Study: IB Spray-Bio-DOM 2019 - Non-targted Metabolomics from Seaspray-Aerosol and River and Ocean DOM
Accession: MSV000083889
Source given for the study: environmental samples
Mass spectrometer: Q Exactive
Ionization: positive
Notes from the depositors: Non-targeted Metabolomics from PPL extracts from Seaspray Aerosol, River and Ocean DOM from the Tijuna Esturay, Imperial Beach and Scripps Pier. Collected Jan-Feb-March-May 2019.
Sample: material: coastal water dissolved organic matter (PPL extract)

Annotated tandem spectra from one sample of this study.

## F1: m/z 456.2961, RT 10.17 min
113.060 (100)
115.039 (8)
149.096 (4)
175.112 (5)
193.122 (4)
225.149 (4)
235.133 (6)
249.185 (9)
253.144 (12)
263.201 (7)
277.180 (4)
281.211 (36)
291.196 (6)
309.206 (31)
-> Fragments: 309.206 C18H29O4+, 281.211 C17H29O3+, 253.144 C14H21O4+, 249.185 C16H25O2+, 115.039 C5H7O3+, 113.060 C6H9O2+. Composition C24H42NO7+; not identified further. Confidence 0.99.

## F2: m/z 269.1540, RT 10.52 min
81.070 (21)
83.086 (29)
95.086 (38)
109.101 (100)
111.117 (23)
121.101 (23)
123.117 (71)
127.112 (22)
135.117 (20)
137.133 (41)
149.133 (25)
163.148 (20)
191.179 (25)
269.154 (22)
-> Composition C18H21O2+; not identified further. Confidence 0.97.

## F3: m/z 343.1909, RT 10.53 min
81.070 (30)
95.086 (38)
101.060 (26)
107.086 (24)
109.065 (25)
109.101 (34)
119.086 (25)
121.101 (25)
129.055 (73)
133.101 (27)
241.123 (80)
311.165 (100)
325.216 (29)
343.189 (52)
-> Main product ions: 311.165 C20H23O3+, 241.123 C16H17O2+, 129.055 C6H9O3+. Composition C21H27O4+; not identified further. Confidence 0.98.

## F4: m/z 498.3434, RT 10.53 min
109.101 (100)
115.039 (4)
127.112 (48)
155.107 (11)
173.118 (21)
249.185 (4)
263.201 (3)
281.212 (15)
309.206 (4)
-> Peaks explained: 281.212 C17H29O3+, 173.118 C9H17O3+, 127.112 C8H15O+, 109.101 C8H13+. Composition C27H48NO7+; not identified further. Confidence 0.97.

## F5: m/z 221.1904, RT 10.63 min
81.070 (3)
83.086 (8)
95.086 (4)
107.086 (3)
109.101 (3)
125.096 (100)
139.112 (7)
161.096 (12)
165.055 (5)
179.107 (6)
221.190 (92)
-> Assigned ions: 139.112 C9H15O+, 125.096 C8H13O+, 83.086 C6H11+. Composition C15H25O+; not identified further. Confidence 1.00.
